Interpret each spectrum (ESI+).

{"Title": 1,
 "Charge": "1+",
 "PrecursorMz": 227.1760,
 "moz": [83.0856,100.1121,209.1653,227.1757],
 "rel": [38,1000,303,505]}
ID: Composition C12H23N2O2+; not identified further. (p = 1.00). RT = 317 s.
Peaks:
  m/z 100.1121 C6H14N+
  m/z 209.1653 C12H21N2O+ (loss of H2O)
  m/z 227.1757 C12H23N2O2+ (precursor)

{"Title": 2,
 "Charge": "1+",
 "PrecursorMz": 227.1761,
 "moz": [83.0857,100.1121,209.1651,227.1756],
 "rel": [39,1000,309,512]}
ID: Composition C12H23N2O2+; not identified further. (p = 1.00). RT = 272 s.
Peaks:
  m/z 100.1121 C6H14N+
  m/z 209.1651 C12H21N2O+ (loss of H2O)
  m/z 227.1756 C12H23N2O2+ (precursor)

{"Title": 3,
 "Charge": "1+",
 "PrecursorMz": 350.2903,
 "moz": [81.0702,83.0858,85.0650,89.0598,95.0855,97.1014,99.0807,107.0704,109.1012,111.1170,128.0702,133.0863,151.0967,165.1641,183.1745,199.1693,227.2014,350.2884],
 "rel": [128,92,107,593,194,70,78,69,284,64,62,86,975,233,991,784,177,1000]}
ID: Ion C18H40NO5+, likely [M+NH4]+ of C18H36O5; structure open. (p = 0.94). RT = 331 s.
Peaks:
  m/z 81.0702 C6H9+
  m/z 83.0858 C6H11+
  m/z 85.0650 C5H9O+
  m/z 95.0855 C7H11+
  m/z 97.1014 C7H13+
  m/z 99.0807 C6H11O+
  m/z 107.0704 C4H11O3+
  m/z 109.1012 C8H13+
  m/z 111.1170 C8H15+
  m/z 151.0967 C6H15O4+
  m/z 165.1641 C12H21+
  m/z 183.1745 C12H23O+
  m/z 350.2884 C18H40NO5+ (precursor)

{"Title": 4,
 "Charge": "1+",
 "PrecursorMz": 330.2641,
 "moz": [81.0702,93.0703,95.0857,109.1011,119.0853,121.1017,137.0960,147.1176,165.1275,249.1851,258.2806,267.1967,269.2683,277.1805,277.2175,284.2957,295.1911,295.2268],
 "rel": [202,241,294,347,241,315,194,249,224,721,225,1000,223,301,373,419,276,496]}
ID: Composition C18H36NO4+; not identified further. (p = 1.00). RT = 329 s.
Peaks:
  m/z 81.0702 C6H9+
  m/z 93.0703 C7H9+
  m/z 95.0857 C7H11+
  m/z 109.1011 C8H13+
  m/z 119.0853 C9H11+
  m/z 121.1017 C9H13+
  m/z 137.0960 C9H13O+
  m/z 147.1176 C11H15+
  m/z 165.1275 C11H17O+
  m/z 249.1851 C16H25O2+ (loss of C2H11NO2)
  m/z 258.2806 C16H36NO+ (loss of C2O3)
  m/z 267.1967 C16H27O3+ (loss of C2H9NO)
  m/z 277.2175 C18H29O2+ (loss of 2 H2O + NH3)
  m/z 295.2268 C18H31O3+ (loss of H2O + NH3)

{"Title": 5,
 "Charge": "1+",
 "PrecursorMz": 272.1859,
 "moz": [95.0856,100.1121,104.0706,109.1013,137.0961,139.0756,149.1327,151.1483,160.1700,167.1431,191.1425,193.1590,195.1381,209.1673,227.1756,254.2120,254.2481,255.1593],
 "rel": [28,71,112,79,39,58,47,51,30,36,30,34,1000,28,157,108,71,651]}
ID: Composition C14H26NO4+; not identified further. (p = 1.00). RT = 322 s.
Peaks:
  m/z 109.1013 C8H13+
  m/z 139.0756 C8H11O2+
  m/z 149.1327 C11H17+
  m/z 151.1483 C11H19+
  m/z 195.1381 C12H19O2+ (loss of C2H7NO2)
  m/z 255.1593 C14H23O4+ (loss of NH3)

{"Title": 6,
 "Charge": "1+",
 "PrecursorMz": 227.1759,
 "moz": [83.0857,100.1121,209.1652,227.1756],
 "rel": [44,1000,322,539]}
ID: Composition C12H23N2O2+; not identified further. (p = 1.00). RT = 295 s.
Peaks:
  m/z 83.0857 C6H11+
  m/z 100.1121 C6H14N+
  m/z 209.1652 C12H21N2O+ (loss of H2O)
  m/z 227.1756 C12H23N2O2+ (precursor)

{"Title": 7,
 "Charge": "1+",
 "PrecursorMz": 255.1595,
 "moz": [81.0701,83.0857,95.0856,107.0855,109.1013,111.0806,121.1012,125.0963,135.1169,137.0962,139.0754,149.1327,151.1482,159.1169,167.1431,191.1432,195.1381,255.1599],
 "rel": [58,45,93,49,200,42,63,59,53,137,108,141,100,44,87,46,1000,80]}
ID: Composition C14H23O4+; not identified further. (p = 0.99). RT = 322 s.
Peaks:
  m/z 81.0701 C6H9+
  m/z 83.0857 C6H11+
  m/z 95.0856 C7H11+
  m/z 107.0855 C8H11+
  m/z 109.1013 C8H13+
  m/z 111.0806 C7H11O+
  m/z 121.1012 C9H13+
  m/z 125.0963 C8H13O+
  m/z 135.1169 C10H15+
  m/z 137.0962 C9H13O+
  m/z 139.0754 C8H11O2+
  m/z 149.1327 C11H17+
  m/z 151.1482 C11H19+
  m/z 159.1169 C12H15+ (loss of C2H8O4)
  m/z 167.1431 C11H19O+ (loss of C3H4O3)
  m/z 191.1432 C13H19O+ (loss of CH2O2 + H2O)
  m/z 195.1381 C12H19O2+ (loss of C2H4O2)
  m/z 255.1599 C14H23O4+ (precursor)

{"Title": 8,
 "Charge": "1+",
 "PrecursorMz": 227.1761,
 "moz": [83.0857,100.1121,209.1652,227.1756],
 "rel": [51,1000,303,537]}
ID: Composition C12H23N2O2+; not identified further. (p = 1.00). RT = 277 s.
Peaks:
  m/z 83.0857 C6H11+
  m/z 100.1121 C6H14N+
  m/z 209.1652 C12H21N2O+ (loss of H2O)
  m/z 227.1756 C12H23N2O2+ (precursor)

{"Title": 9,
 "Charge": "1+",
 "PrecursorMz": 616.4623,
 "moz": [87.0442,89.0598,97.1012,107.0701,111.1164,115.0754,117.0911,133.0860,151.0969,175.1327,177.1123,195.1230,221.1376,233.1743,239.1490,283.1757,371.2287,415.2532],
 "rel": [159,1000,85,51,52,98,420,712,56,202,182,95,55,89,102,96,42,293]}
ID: Ion C30H66NO11+, likely [M+NH4]+ of C30H62O11; structure open. (p = 0.92). RT = 332 s.
Peaks:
  m/z 87.0442 C4H7O2+
  m/z 89.0598 C4H9O2+
  m/z 97.1012 C7H13+
  m/z 107.0701 C4H11O3+
  m/z 111.1164 C8H15+
  m/z 115.0754 C6H11O2+
  m/z 117.0911 C6H13O2+
  m/z 151.0969 C6H15O4+
  m/z 175.1327 C9H19O3+
  m/z 177.1123 C8H17O4+
  m/z 195.1230 C8H19O5+
  m/z 221.1376 C10H21O5+
  m/z 233.1743 C12H25O4+
  m/z 239.1490 C10H23O6+
  m/z 283.1757 C12H27O7+
  m/z 371.2287 C16H35O9+
  m/z 415.2532 C18H39O10+
Chance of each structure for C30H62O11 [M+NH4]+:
  CCCCCCCCCCC(O)COCCOCCOCCOCCOCCOCCOCCOCCOCCO 0.09
  CCCCCCCCOCC(C)OCC(C)OCCOCCOCCOCCOCCOCCOCCOCCO (in silico) 0.09
  something else 0.82

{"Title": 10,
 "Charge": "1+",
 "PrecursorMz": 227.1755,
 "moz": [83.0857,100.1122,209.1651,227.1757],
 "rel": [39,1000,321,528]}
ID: Composition C12H23N2O2+; not identified further. (p = 1.00). RT = 324 s.
Peaks:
  m/z 100.1122 C6H14N+
  m/z 209.1651 C12H21N2O+ (loss of H2O)
  m/z 227.1757 C12H23N2O2+ (precursor)

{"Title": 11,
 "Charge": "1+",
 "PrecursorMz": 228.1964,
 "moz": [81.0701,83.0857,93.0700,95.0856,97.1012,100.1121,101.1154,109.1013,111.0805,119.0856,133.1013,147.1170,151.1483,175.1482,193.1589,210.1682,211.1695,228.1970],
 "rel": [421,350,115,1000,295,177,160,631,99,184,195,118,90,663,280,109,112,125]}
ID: Composition C13H26NO2+; not identified further. (p = 1.00). RT = 306 s.
Peaks:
  m/z 81.0701 C6H9+
  m/z 83.0857 C6H11+
  m/z 93.0700 C7H9+
  m/z 95.0856 C7H11+
  m/z 97.1012 C7H13+
  m/z 100.1121 C6H14N+
  m/z 109.1013 C8H13+
  m/z 111.0805 C7H11O+
  m/z 119.0856 C9H11+
  m/z 147.1170 C11H15+ (loss of C2H11NO2)
  m/z 151.1483 C11H19+ (loss of C2H7NO2)
  m/z 175.1482 C13H19+ (loss of 2 H2O + NH3)
  m/z 193.1589 C13H21O+ (loss of H2O + NH3)
  m/z 211.1695 C13H23O2+ (loss of NH3)
  m/z 228.1970 C13H26NO2+ (precursor)

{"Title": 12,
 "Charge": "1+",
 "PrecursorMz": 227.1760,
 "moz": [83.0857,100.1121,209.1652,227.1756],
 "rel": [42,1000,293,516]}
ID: Composition C12H23N2O2+; not identified further. (p = 1.00). RT = 290 s.
Peaks:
  m/z 83.0857 C6H11+
  m/z 100.1121 C6H14N+
  m/z 209.1652 C12H21N2O+ (loss of H2O)
  m/z 227.1756 C12H23N2O2+ (precursor)

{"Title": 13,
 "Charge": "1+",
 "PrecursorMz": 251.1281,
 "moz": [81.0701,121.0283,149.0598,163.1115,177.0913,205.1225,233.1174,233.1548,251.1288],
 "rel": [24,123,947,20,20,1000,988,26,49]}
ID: Composition C14H19O4+; not identified further. May be an in-source fragment. (p = 1.00). RT = 305 s.
Peaks:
  m/z 121.0283 C7H5O2+
  m/z 149.0598 C9H9O2+
  m/z 205.1225 C13H17O2+ (loss of CH2O2)
  m/z 233.1174 C14H17O3+ (loss of H2O)
  m/z 251.1288 C14H19O4+ (precursor)

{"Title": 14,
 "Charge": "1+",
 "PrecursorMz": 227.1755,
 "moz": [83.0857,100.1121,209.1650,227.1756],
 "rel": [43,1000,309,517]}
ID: Composition C12H23N2O2+; not identified further. (p = 1.00). RT = 331 s.
Peaks:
  m/z 83.0857 C6H11+
  m/z 100.1121 C6H14N+
  m/z 209.1650 C12H21N2O+ (loss of H2O)
  m/z 227.1756 C12H23N2O2+ (precursor)

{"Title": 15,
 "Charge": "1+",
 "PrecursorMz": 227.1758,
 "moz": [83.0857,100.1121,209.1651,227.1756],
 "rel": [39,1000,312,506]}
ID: Composition C12H23N2O2+; not identified further. (p = 1.00). RT = 301 s.
Peaks:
  m/z 100.1121 C6H14N+
  m/z 209.1651 C12H21N2O+ (loss of H2O)
  m/z 227.1756 C12H23N2O2+ (precursor)

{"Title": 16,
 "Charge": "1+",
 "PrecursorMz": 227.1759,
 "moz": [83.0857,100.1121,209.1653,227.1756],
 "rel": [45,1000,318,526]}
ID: Composition C12H23N2O2+; not identified further. (p = 1.00). RT = 306 s.
Peaks:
  m/z 83.0857 C6H11+
  m/z 100.1121 C6H14N+
  m/z 209.1653 C12H21N2O+ (loss of H2O)
  m/z 227.1756 C12H23N2O2+ (precursor)

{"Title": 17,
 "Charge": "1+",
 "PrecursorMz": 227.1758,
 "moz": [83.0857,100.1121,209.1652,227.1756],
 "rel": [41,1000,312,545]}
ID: Composition C12H23N2O2+; not identified further. (p = 1.00). RT = 282 s.
Peaks:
  m/z 83.0857 C6H11+
  m/z 100.1121 C6H14N+
  m/z 209.1652 C12H21N2O+ (loss of H2O)
  m/z 227.1756 C12H23N2O2+ (precursor)

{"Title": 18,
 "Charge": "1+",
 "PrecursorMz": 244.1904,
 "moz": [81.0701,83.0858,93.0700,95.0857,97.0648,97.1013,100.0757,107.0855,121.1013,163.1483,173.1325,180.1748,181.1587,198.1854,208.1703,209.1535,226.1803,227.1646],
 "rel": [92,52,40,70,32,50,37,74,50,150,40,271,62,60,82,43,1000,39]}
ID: Ion C13H26NO3+, likely [M+H]+ of C13H25NO3; structure open. Likely class: Fatty Acyls. (p = 0.98). RT = 289 s.
Peaks:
  m/z 81.0701 C6H9+
  m/z 83.0858 C6H11+
  m/z 95.0857 C7H11+
  m/z 97.1013 C7H13+
  m/z 107.0855 C8H11+
  m/z 121.1013 C9H13+
  m/z 163.1483 C12H19+ (loss of CH7NO3)
  m/z 173.1325 C13H17+ (loss of H9NO3)
  m/z 180.1748 C12H22N+ (loss of CH2O2 + H2O)
  m/z 181.1587 C12H21O+ (loss of CH5NO2)
  m/z 198.1854 C12H24NO+ (loss of CH2O2)
  m/z 208.1703 C13H22NO+ (loss of 2 H2O)
  m/z 209.1535 C13H21O2+ (loss of H2O + NH3)
  m/z 226.1803 C13H24NO2+ (loss of H2O)
Chance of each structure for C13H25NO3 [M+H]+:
  13-amino-13-oxotridecanoic acid, NC(=O)CCCCCCCCCCCC(=O)O (in silico) 0.21
  something else 0.79

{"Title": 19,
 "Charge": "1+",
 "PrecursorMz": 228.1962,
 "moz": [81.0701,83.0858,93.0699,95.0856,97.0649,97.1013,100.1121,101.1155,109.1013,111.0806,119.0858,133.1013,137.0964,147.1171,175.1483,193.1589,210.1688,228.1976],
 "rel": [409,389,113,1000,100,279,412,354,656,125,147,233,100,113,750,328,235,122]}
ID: Composition C13H26NO2+; not identified further. (p = 1.00). RT = 317 s.
Peaks:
  m/z 81.0701 C6H9+
  m/z 83.0858 C6H11+
  m/z 93.0699 C7H9+
  m/z 95.0856 C7H11+
  m/z 97.0649 C6H9O+
  m/z 97.1013 C7H13+
  m/z 100.1121 C6H14N+
  m/z 109.1013 C8H13+
  m/z 111.0806 C7H11O+
  m/z 119.0858 C9H11+
  m/z 147.1171 C11H15+ (loss of C2H11NO2)
  m/z 175.1483 C13H19+ (loss of 2 H2O + NH3)
  m/z 193.1589 C13H21O+ (loss of H2O + NH3)
  m/z 228.1976 C13H26NO2+ (precursor)

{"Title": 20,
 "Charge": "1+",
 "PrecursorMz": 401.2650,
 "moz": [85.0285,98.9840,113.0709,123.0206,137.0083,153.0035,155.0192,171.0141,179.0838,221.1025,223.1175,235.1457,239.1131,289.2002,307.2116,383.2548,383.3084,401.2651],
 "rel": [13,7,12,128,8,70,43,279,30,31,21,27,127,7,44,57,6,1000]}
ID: Unassigned. RT = 331 s

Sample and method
MS platform: Q Exactive
Study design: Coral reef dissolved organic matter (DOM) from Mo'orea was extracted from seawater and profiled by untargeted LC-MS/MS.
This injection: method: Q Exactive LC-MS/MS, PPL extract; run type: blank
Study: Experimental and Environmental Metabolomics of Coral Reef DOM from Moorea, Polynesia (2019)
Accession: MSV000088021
